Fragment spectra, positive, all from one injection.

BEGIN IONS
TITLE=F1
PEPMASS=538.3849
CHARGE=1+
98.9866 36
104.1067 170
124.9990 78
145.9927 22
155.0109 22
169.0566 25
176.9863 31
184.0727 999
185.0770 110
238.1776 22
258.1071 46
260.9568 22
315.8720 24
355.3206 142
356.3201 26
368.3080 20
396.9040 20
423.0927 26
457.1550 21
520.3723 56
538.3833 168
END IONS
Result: LPC 19:0, C27H56NO7P, [M+H]+; lysophosphatidylcholine by its class-specific fragments. Branching and the place of the chain on the backbone are not determined. RT = 425 s.
Peaks: m/z 104.1067 C5H14NO+; m/z 124.9990 C2H6O4P+; m/z 184.0727 C5H15NO4P+; m/z 355.3206 C22H43O3+ (C5H14NO4P lost); m/z 538.3833 C27H57NO7P+ precursor

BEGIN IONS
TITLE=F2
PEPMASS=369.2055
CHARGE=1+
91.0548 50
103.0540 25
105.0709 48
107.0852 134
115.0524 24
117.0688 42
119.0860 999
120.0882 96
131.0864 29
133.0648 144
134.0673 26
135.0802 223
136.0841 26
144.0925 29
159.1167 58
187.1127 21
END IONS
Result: The ion is C23H29O4+. Class: Benzene and substituted derivatives. RT = 438 s.
Peaks: m/z 91.0548 C7H7+; m/z 107.0852 C8H11+; m/z 117.0688 C9H9+; m/z 119.0860 C9H11+; m/z 133.0648 C9H9O+; m/z 135.0802 C9H11O+; m/z 159.1167 C12H15+
Ranked candidates for C23H28O4 [M+H]+: Cc1ccc(C2OCC3(CO2)COC(c2ccc(C)cc2C)OC3)c(C)c1 (0.06); Cc1cc(C)cc(C2OCC3(CO2)COC(c2cc(C)cc(C)c2)OC3)c1 (0.05); Cc1ccc(C2OCC3(CO2)COC(c2ccc(C)c(C)c2)OC3)cc1C (in silico) (0.05); Cc1ccc(C)c(C2OCC3(CO2)COC(c2cc(C)ccc2C)OC3)c1 (0.04); Cc1cccc(C)c1C1OCC2(CO1)COC(c1c(C)cccc1C)OC2 (0.03); something else (0.77)

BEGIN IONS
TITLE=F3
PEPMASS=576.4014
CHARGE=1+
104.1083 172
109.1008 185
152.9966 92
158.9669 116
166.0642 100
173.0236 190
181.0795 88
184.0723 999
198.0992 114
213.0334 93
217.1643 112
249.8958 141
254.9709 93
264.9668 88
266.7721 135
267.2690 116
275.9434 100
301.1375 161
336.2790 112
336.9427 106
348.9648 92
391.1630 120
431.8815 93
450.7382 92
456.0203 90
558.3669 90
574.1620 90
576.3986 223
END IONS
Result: Fragments are those of a lysophosphatidylcholine. Mass fits LPC 22:2, C30H58NO7P, as [M+H]+. RT = 441 s.
Peaks: m/z 109.1008 C8H13+; m/z 166.0642 C12H8N+; m/z 184.0723 C5H15NO4P+; m/z 267.2690 C18H35O+; m/z 576.3986 C30H59NO7P+ precursor

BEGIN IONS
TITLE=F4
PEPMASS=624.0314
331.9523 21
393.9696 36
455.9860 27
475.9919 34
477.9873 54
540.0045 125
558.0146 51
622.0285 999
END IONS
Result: Unassigned. RT = 449 s

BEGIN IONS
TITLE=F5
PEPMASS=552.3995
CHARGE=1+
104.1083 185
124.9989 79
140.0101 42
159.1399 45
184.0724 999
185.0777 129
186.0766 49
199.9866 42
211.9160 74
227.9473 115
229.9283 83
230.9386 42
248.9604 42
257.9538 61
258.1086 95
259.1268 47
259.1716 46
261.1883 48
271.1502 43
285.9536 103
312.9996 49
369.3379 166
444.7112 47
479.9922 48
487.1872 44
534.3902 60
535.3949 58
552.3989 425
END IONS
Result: Level 3: LPC 20:0 | C28H58NO7P | [M+H]+. RT = 464 s.
Peaks: m/z 124.9989 C2H6O4P+; m/z 140.0101 C2H7NO4P+; m/z 184.0724 C5H15NO4P+; m/z 258.1086 C8H21NO6P+; m/z 369.3379 C26H43N+•; m/z 534.3902 C28H57NO6P+ (H2O lost); m/z 552.3989 C28H59NO7P+ precursor

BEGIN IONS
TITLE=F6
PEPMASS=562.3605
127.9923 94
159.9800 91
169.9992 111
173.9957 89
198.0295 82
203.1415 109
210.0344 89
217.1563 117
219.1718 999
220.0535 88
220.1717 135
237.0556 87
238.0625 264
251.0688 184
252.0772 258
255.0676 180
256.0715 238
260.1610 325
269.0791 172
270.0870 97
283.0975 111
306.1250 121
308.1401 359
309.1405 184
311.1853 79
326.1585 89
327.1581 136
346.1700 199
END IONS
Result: Unassigned. RT = 494 s

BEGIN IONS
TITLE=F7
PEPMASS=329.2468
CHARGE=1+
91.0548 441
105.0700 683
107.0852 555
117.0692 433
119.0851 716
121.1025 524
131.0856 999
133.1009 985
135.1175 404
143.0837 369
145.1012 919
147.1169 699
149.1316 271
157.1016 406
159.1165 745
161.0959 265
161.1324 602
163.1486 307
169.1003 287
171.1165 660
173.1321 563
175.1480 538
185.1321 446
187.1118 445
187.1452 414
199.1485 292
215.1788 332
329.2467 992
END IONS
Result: C22H32O2, [M+H]+: FA 22:6 or an isomer (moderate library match). Compound class: fatty acid. RT = 510 s.
Peaks: m/z 91.0548 C7H7+; m/z 105.0700 C8H9+; m/z 107.0852 C8H11+; m/z 117.0692 C9H9+; m/z 119.0851 C9H11+; m/z 131.0856 C10H11+ (C12H22O2 lost); m/z 133.1009 C10H13+ (C12H20O2 lost); m/z 135.1175 C10H15+ (C12H18O2 lost); m/z 145.1012 C11H13+ (C11H20O2 lost); m/z 147.1169 C11H15+ (C11H18O2 lost); m/z 149.1316 C11H17+ (C11H16O2 lost); m/z 157.1016 C12H13+ (C10H20O2 lost); m/z 159.1165 C12H15+ (C10H18O2 lost); m/z 161.1324 C12H17+ (C10H16O2 lost); m/z 163.1486 C12H19+ (C10H14O2 lost); m/z 169.1003 C13H13+ (C9H20O2 lost); m/z 171.1165 C13H15+ (C9H18O2 lost); m/z 173.1321 C13H17+ (C9H16O2 lost); m/z 175.1480 C13H19+ (C9H14O2 lost); m/z 185.1321 C14H17+ (C8H16O2 lost); m/z 187.1118 C13H15O+ (C9H18O lost); m/z 215.1788 C16H23+ (C6H10O2 lost); m/z 329.2467 C22H33O2+ precursor

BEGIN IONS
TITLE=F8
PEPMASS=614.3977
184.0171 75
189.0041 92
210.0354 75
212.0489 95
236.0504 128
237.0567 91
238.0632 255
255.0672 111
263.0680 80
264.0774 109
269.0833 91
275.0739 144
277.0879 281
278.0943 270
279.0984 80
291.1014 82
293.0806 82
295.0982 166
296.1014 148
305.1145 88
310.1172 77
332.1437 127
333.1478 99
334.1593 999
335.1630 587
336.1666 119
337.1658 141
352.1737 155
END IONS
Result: Not annotated. RT = 518 s

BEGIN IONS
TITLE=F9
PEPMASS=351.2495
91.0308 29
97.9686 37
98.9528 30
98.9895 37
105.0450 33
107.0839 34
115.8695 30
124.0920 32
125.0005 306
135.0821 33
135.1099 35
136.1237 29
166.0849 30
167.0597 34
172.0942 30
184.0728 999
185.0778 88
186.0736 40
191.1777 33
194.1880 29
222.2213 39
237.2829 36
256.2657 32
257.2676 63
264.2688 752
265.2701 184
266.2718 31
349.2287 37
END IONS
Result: No confident match or formula. RT = 653 s

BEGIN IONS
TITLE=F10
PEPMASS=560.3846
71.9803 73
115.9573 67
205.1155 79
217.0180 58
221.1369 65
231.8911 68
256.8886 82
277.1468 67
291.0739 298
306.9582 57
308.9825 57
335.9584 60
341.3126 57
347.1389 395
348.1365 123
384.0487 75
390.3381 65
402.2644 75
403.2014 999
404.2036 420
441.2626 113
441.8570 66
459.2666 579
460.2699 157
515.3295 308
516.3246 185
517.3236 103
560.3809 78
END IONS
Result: Unknown. RT = 664 s

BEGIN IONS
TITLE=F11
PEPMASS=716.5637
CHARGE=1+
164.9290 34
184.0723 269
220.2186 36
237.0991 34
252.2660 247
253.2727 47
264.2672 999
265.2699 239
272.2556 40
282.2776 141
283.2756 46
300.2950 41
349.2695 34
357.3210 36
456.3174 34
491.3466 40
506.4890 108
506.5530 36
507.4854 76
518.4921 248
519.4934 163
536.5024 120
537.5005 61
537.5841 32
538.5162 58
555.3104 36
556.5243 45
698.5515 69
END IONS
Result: C40H78NO9+; most likely C40H77NO9 as [M+H]+. No structure assigned. Class: Sphingolipids. RT = 665 s.
Peaks: m/z 184.0723 C9H12O4+•; m/z 264.2672 C18H34N+; m/z 282.2776 C18H36NO+; m/z 518.4921 C34H64NO2+ (C6H14O7 lost); m/z 519.4934 C38H63+ (C2H15NO9 lost); m/z 536.5024 C34H66NO3+ (C6H12O6 lost); m/z 537.5005 C38H65O+ (C2H13NO8 lost); m/z 538.5162 C34H68NO3+ (C6H10O6 lost)

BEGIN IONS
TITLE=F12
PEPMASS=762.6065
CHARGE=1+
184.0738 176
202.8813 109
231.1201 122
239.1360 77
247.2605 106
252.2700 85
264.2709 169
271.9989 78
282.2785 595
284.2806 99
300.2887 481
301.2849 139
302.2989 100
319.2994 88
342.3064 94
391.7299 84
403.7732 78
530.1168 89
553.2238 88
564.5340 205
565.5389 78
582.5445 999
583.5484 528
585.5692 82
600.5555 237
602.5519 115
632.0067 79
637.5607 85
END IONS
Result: [M+H]+ of HexCer 36:0;O4, C42H83NO10. RT = 682 s.
Peaks: m/z 282.2785 C18H36NO+; m/z 300.2887 C18H38NO2+; m/z 319.2994 C22H39O+; m/z 564.5340 C36H70NO3+ (C6H14O7 lost); m/z 582.5445 C36H72NO4+ (C6H12O6 lost); m/z 600.5555 C36H74NO5+ (C6H10O5 lost); m/z 602.5519 C39H72NO3+ (C3H12O7 lost)

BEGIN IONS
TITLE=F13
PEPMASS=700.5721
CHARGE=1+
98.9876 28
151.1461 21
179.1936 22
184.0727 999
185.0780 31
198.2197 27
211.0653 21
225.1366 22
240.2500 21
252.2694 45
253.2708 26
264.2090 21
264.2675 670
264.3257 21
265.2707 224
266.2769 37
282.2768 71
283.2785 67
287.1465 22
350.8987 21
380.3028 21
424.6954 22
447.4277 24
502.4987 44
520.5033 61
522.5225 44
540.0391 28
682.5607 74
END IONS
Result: Fragments are those of a hexosylceramide. Mass fits HexCer 18:1;O2/16:0, C40H77NO8, as [M+H]+. RT = 685 s.
Peaks: m/z 252.2694 C17H34N+; m/z 264.2675 C18H34N+; m/z 502.4987 C34H64NO+ (C6H14O7 lost); m/z 522.5225 C34H68NO2+ (C6H10O6 lost); m/z 682.5607 C40H76NO7+ (H2O lost)

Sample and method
Species: Homo sapiens
MS platform: maXis
Preparation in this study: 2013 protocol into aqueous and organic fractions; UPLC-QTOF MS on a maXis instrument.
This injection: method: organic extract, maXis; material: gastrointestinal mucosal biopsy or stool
Title: Human dataset
Tags: Human, Gastrointestinal tract
